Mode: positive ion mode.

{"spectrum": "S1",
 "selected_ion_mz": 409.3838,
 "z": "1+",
 "ions": [[81.0700, 530, "C6H9+"], [93.0699, 219, "C7H9+"], [95.0856, 999, "C7H11+"], [107.0856, 358, "C8H11+"], [109.1012, 735, "C8H13+"], [121.1010, 435], [123.1168, 348, "C9H15+"], [135.1165, 429, "C10H15+"], [137.1326, 222, "C10H17+"], [149.1324, 592, "C11H17+"], [163.1482, 283, "C12H19+"], [177.1638, 239, "C13H21+"], [191.1793, 486, "C14H23+"], [217.1951, 254, "C16H25+"]]}
Assignment: Composition C30H49+; not identified further. (p = 1.00). Observed at 6 s.

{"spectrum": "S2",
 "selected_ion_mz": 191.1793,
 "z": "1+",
 "ions": [[67.0546, 220, "C5H7+"], [81.0701, 429, "C6H9+"], [93.0701, 250, "C7H9+ loss of C7H14"], [95.0856, 999, "C7H11+ loss of C7H12"], [107.0855, 316, "C8H11+ loss of C6H12"], [109.1012, 699, "C8H13+ loss of C6H10"], [121.1014, 426], [133.1010, 287], [135.1167, 711, "C10H15+ loss of C4H8"], [145.1012, 169], [146.0600, 307], [149.0964, 181], [149.1325, 174, "C11H17+ loss of C3H6"], [191.1794, 333, "C14H23+ precursor"]]}
Assignment: Composition C14H23+; not identified further. (p = 1.00). Observed at 7 s.

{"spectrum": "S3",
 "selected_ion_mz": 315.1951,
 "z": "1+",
 "ions": [[57.0704, 155, "C4H9+"], [69.0703, 101, "C5H9+"], [71.0859, 50, "C5H11+"], [81.0700, 195, "C6H9+"], [83.0856, 55, "C6H11+"], [95.0857, 274, "C7H11+"], [107.0852, 55, "C8H11+"], [109.1013, 111, "C8H13+"], [121.1013, 118], [123.1168, 52, "C9H15+"], [135.1167, 108, "C10H15+"], [187.1118, 999, "C13H15O+"], [269.1902, 98, "C19H25O+ loss of CH2O2"], [315.1956, 504, "C20H27O3+ precursor"]]}
Assignment: Composition C20H27O3+; not identified further. Class: Prenol lipids. (p = 1.00). Observed at 9 s.

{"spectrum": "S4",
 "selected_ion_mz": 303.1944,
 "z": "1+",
 "ions": [[81.0699, 85, "C6H9+"], [85.0648, 64, "C5H9O+"], [95.0855, 209, "C7H11+"], [107.0855, 80, "C8H11+"], [109.1012, 164, "C8H13+"], [121.1014, 67], [135.1172, 78, "C10H15+"], [137.0598, 999, "C8H9O2+"], [171.0806, 188, "C12H11O+"], [227.1435, 89, "C16H19O+ loss of C3H8O2"], [267.1724, 139], [285.1846, 173, "C19H25O2+ loss of H2O"], [285.2591, 68], [303.1945, 315, "C19H27O3+ precursor"]]}
Assignment: Best ion formula, uncertain: C19H27O3+. (p = 0.86). Observed at 19 s.

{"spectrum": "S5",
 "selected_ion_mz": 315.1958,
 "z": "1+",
 "ions": [[57.0704, 106, "C4H9+"], [71.0860, 64, "C5H11+"], [81.0701, 176, "C6H9+"], [83.0856, 52, "C6H11+"], [95.0856, 324, "C7H11+"], [107.0856, 62, "C8H11+"], [109.1012, 151, "C8H13+"], [121.1014, 148], [123.1174, 90, "C9H15+"], [135.1169, 109, "C10H15+"], [149.1326, 58, "C11H17+"], [187.1118, 999, "C13H15O+"], [199.1121, 55, "C14H15O+"], [315.1955, 469, "C20H27O3+ precursor"]]}
Assignment: Composition C20H27O3+; not identified further. Class: Prenol lipids. (p = 1.00). Observed at 30 s.

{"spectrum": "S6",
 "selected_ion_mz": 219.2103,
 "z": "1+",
 "ions": [[57.0704, 265, "C4H9+"], [67.0545, 282, "C5H7+"], [81.0700, 885, "C6H9+"], [93.0699, 159, "C7H9+"], [95.0854, 698, "C7H11+"], [107.0855, 146, "C8H11+"], [109.1012, 999, "C8H13+"], [121.1012, 341], [123.1171, 772, "C9H15+ loss of C7H12"], [135.1165, 358, "C10H15+ loss of C6H12"], [149.1326, 421, "C11H17+ loss of C5H10"], [163.1480, 313, "C12H19+ loss of C4H8"], [175.0751, 331], [219.2093, 488, "C16H27+ precursor"]]}
Assignment: Composition C16H27+; not identified further. (p = 0.99). Observed at 30 s.

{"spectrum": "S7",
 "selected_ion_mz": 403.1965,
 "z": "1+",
 "ions": [[83.0494, 33], [129.0548, 64, "C6H9O3+"], [140.0682, 341], [141.0715, 32], [151.0753, 260, "C9H11O2+"], [159.1170, 32], [163.1121, 61, "C11H15O+"], [205.1229, 61, "C13H17O2+"], [223.1331, 999, "C13H19O3+"], [224.1366, 47], [232.9292, 39], [236.8922, 32], [241.1442, 55, "C13H21O4+"]]}
Assignment: Ion C19H31O9+, likely [M+H]+ of C19H30O9; structure open. (p = 0.94). Observed at 63 s.

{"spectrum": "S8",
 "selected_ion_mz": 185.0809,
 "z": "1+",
 "ions": [[84.9599, 606], [93.0700, 68, "C7H9+ loss of C2H4O4"], [102.9703, 141], [110.0364, 59], [111.0805, 71, "C7H11O+ loss of C2H2O3"], [120.9809, 58], [125.0598, 415, "C7H9O2+ loss of C2H4O2"], [139.0754, 152, "C8H11O2+ loss of CH2O2"], [143.9968, 130], [153.0548, 999, "C8H9O3+ loss of CH4O"], [154.0627, 281, "C8H10O3+•"], [162.0077, 68], [170.0577, 72], [185.0810, 361, "C9H13O4+ precursor"]]}
Assignment: Composition C9H13O4+; not identified further. (p = 1.00). Observed at 101 s.

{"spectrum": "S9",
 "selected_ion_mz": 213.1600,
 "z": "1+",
 "ions": [[83.0605, 70, "C4H7N2+"], [107.0492, 202, "C7H7O+"], [125.0598, 75, "C7H9O2+ loss of C4H12N2"], [135.0805, 74, "C9H11O+ loss of C2H10N2O"], [140.0468, 136], [155.0703, 191], [163.0391, 140], [163.0756, 103], [167.0704, 332], [177.1389, 238, "C11H17N2+ loss of 2 H2O"], [194.1372, 89], [195.1017, 82], [195.1495, 602, "C11H19N2O+ loss of H2O"], [213.1600, 999, "C11H21N2O2+ precursor"]]}
Assignment: Ion C11H21N2O2+, likely [M+H]+ of C11H20N2O2; structure open. (p = 0.96). Observed at 105 s.

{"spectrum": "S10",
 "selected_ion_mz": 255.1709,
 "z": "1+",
 "ions": [[81.0700, 13, "C6H9+"], [84.9599, 18], [93.0700, 12, "C7H9+"], [95.0854, 11, "C7H11+"], [173.1323, 14], [176.9381, 13], [191.1550, 31, "C12H19N2+ loss of CH2O2 + H2O"], [204.9336, 18], [219.1497, 213, "C13H19N2O+ loss of 2 H2O"], [232.9288, 38], [233.0108, 21], [237.1599, 218, "C13H21N2O2+ loss of H2O"], [250.9384, 23], [255.1703, 999, "C13H23N2O3+ precursor"]]}
Assignment: Composition C13H23N2O3+; not identified further. (p = 0.97). Observed at 107 s.

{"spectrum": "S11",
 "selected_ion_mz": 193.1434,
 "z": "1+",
 "ions": [[57.0340, 50, "C3H5O+"], [59.0496, 999, "C3H7O+"], [93.0699, 52, "C7H9+"], [105.0700, 58, "C8H9+ loss of CH12O4"], [107.0857, 40], [117.0911, 35], [133.0648, 92], [133.1012, 111], [135.0440, 61], [135.0804, 312], [161.0596, 33], [175.1117, 41], [179.0335, 36]]}
Assignment: Ion C9H21O4+, likely [M+H]+ of C9H20O4; structure open. Class: Organooxygen compounds. (p = 0.97). Observed at 108 s.
Chance of each structure for C9H20O4 [M+H]+: 2-[2-(2-hydroxypropoxy)propoxy]propan-1-ol, CC(O)COC(C)COC(C)CO 11%; other 89%

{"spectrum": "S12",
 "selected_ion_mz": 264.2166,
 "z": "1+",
 "ions": [[71.0495, 219, "C4H7O+"], [73.0651, 182, "C4H9O+"], [81.0702, 120, "C6H9+"], [93.0699, 135, "C7H9+"], [95.0857, 171, "C7H11+"], [97.0649, 121, "C6H9O+"], [99.0804, 167, "C6H11O+"], [116.0706, 142], [120.0808, 165], [142.0866, 125], [183.1381, 999, "C11H19O2+ loss of C2H11NO2"], [201.1486, 764, "C11H21O3+ loss of C2H9NO"], [219.1600, 116, "C11H23O4+ loss of C2H7N"], [246.2065, 267, "C13H28NO3+ loss of H2O"]]}
Assignment: Best ion formula, uncertain: C13H30NO4+. (p = 0.81). Observed at 113 s.

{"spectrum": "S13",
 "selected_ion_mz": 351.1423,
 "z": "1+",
 "ions": [[90.9768, 84], [167.0700, 211, "C9H11O3+"], [204.0786, 85], [205.0856, 99, "C12H13O3+"], [209.0959, 249, "C15H13O+"], [211.1117, 190, "C15H15O+"], [224.0828, 95], [239.1069, 933, "C16H15O2+"], [255.1023, 299, "C16H15O3+ loss of C2H8O4"], [283.0958, 999, "C17H15O4+ loss of CH8O3"], [303.1223, 250, "C17H19O5+ loss of CH4O2"], [315.1212, 840, "C18H19O5+ loss of 2 H2O"], [333.1338, 216, "C18H21O6+ loss of H2O"], [351.1410, 198, "C18H23O7+ precursor"]]}
Assignment: Level 4: C18H22O7 | [M+H]+. Observed at 117 s.

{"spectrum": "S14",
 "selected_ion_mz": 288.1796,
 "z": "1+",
 "ions": [[82.0653, 158, "C5H8N+"], [98.0964, 68, "C6H12N+"], [101.0599, 66, "C5H9O2+"], [128.0706, 783, "C6H10NO2+"], [146.0809, 148, "C6H12NO3+"], [149.0962, 88, "C10H13O+"], [174.0761, 999, "C7H12NO4+"], [175.0640, 55], [207.1379, 171, "C13H19O2+ loss of CH7NO3"], [219.0902, 71], [225.1488, 66, "C13H21O3+ loss of CH5NO2"], [237.1014, 53], [242.1753, 141, "C13H24NO3+ loss of CH2O2"], [247.0846, 136]]}
Assignment: Ion C14H26NO5+, likely [M+H]+ of C14H25NO5; structure open. Class: Carboxylic acids and derivatives. (p = 0.95). Observed at 128 s.

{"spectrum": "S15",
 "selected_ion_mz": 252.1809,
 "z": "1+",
 "ions": [[55.0547, 195, "C4H7+"], [59.0496, 150, "C3H7O+"], [67.0546, 99, "C5H7+"], [79.0543, 147, "C6H7+"], [81.0701, 130, "C6H9+"], [83.0857, 227, "C6H11+"], [85.0649, 74, "C5H9O+"], [97.1012, 700, "C7H13+"], [107.0856, 277, "C8H11+"], [125.0961, 992, "C8H13O+"], [143.1067, 499, "C8H15O2+"], [217.1436, 999, "C11H21O4+ loss of H2O + NH3"], [219.1025, 68], [233.1169, 74]]}
Assignment: Ion C11H26NO5+, likely [M+NH4]+ of C11H22O5; structure open. (p = 0.99). Observed at 136 s.

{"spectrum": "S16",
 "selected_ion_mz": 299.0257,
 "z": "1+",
 "ions": [[65.0390, 84, "C5H5+"], [93.0335, 138, "C6H5O+"], [116.0277, 200, "C3H6N3S+"], [120.0444, 203, "C7H6NO+"], [136.0394, 267, "C7H6NO2+"], [138.0550, 94, "C7H8NO2+"], [148.0505, 258, "C7H6N3O+"], [184.0063, 999, "C7H6NO3S+"], [186.0619, 51], [217.0751, 52], [258.0823, 99], [267.0883, 65], [281.1345, 48], [299.0262, 431, "C10H11N4O3S2+ precursor"]]}
Assignment: Ion C10H11N4O3S2+, likely [M+H]+ of C10H10N4O3S2; structure open. Class: Benzene and substituted derivatives. (p = 0.96). Observed at 141 s.
Chance of each structure for C10H10N4O3S2 [M+H]+: Cc1nnc(NS(=O)(=O)c2ccc(NC=O)cc2)s1 (in silico) 22%; other 78%

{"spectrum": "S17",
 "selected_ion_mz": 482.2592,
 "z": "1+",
 "ions": [[69.0338, 60, "C4H5O+"], [71.0494, 62, "C4H7O+"], [81.0700, 50, "C6H9+"], [85.0286, 55, "C4H5O2+"], [87.0441, 83, "C4H7O2+"], [93.0700, 63, "C7H9+"], [97.0284, 122, "C5H5O2+"], [107.0856, 47, "C8H11+"], [115.0390, 270, "C5H7O3+"], [133.0495, 210, "C5H9O4+"], [135.1167, 157, "C10H15+"], [153.1274, 999, "C10H17O+"], [154.1303, 38], [181.0495, 293, "C9H9O4+"]]}
Assignment: Ion C21H40NO11+, likely [M+NH4]+ of C21H36O11; structure open. (p = 0.99). Observed at 151 s.
Chance of each structure for C21H36O11 [M+NH4]+: C=CC1(C)CCC(C(C)(C)OC2OC(COC3OCC(O)(CO)C3O)C(O)C(O)C2O)O1 13%; CC1(C)C2CCC(O)(COC3OC(COC4OCC(O)(CO)C4O)C(O)C(O)C3O)C1C2 4%; CC1(C)OC2(C)CCC1CC2OC1OC(COC2OCC(O)(CO)C2O)C(O)C(O)C1O 4%; Linalool oxide D 3-[apiosyl-(1->6)-glucoside], C=CC1(C)CCC(OC2OC(COC3OCC(O)(CO)C3O)C(O)C(O)C2O)C(C)(C)O1 4%; other 75%

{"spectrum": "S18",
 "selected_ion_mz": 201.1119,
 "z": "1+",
 "ions": [[81.0701, 145, "C6H9+"], [91.0543, 164, "C7H7+"], [93.0700, 156, "C7H9+"], [95.0855, 404, "C7H11+"], [97.0649, 108, "C6H9O+"], [101.0233, 173], [109.1012, 182, "C8H13+ loss of C2H4O4"], [119.0855, 999, "C9H11+ loss of CH6O4"], [123.0803, 231], [137.0961, 971, "C9H13O+ loss of CH2O2 + H2O"], [141.0908, 88], [147.0804, 103, "C10H11O+ loss of 3 H2O"], [165.0909, 169, "C10H13O2+ loss of 2 H2O"], [201.1120, 438, "C10H17O4+ precursor"]]}
Assignment: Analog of Dodecanedioic acid (O=C(O)CCCCCCCCCCC(=O)O); mass difference -30.0470, -C2H6. So [M+H]+ of C10H16O4. Treat the relationship as a lead only. Observed at 155 s.

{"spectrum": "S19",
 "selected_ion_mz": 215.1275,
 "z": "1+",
 "ions": [[67.0546, 118, "C5H7+"], [81.0700, 140, "C6H9+"], [91.0543, 204, "C7H7+"], [105.0699, 164, "C8H9+"], [107.0855, 163, "C8H11+"], [109.1012, 325, "C8H13+"], [123.0805, 236, "C8H11O+ loss of C3H8O3"], [133.1012, 999], [151.0755, 226], [151.1118, 590, "C10H15O+ loss of CH2O2 + H2O"], [161.0961, 192, "C11H13O+ loss of 3 H2O"], [179.1066, 184, "C11H15O2+ loss of 2 H2O"], [197.1170, 88], [215.1278, 421, "C11H19O4+ precursor"]]}
Assignment: Level 3: related to FA 12:2;O2, with -CH2 (-14.0157 Da). So [M+H]+ of C11H18O4. Likely change: one CH2 fewer (demethylated form or lower homolog). The formula is firmer than the structure. Observed at 161 s.

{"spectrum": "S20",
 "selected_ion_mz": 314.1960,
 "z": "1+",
 "ions": [[81.0701, 420, "C6H9+"], [95.0493, 331, "C6H7O+"], [95.0855, 468, "C7H11+"], [99.0442, 410, "C5H7O2+"], [109.0648, 375, "C7H9O+"], [109.1012, 370, "C8H13+"], [121.1011, 317], [123.0802, 404, "C8H11O+"], [125.0597, 592, "C7H9O2+"], [125.0959, 370, "C8H13O+"], [133.1015, 360], [135.0807, 313, "C9H11O+"], [269.1374, 549, "C14H21O5+ loss of C2H7N"], [314.1966, 999, "C16H28NO5+ precursor"]]}
Assignment: Ion C16H28NO5+, likely [M+NH4]+ of C16H24O5; structure open. (p = 0.94). Observed at 162 s.

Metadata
Source: Homo sapiens
Instrument: Q Exactive
Clinical group: healthy
Material: anal region
Extract: ethanol-water (9:1)
Method: C18 positive ESI, Q Exactive
Title: Amerindians UrbanizationGradient
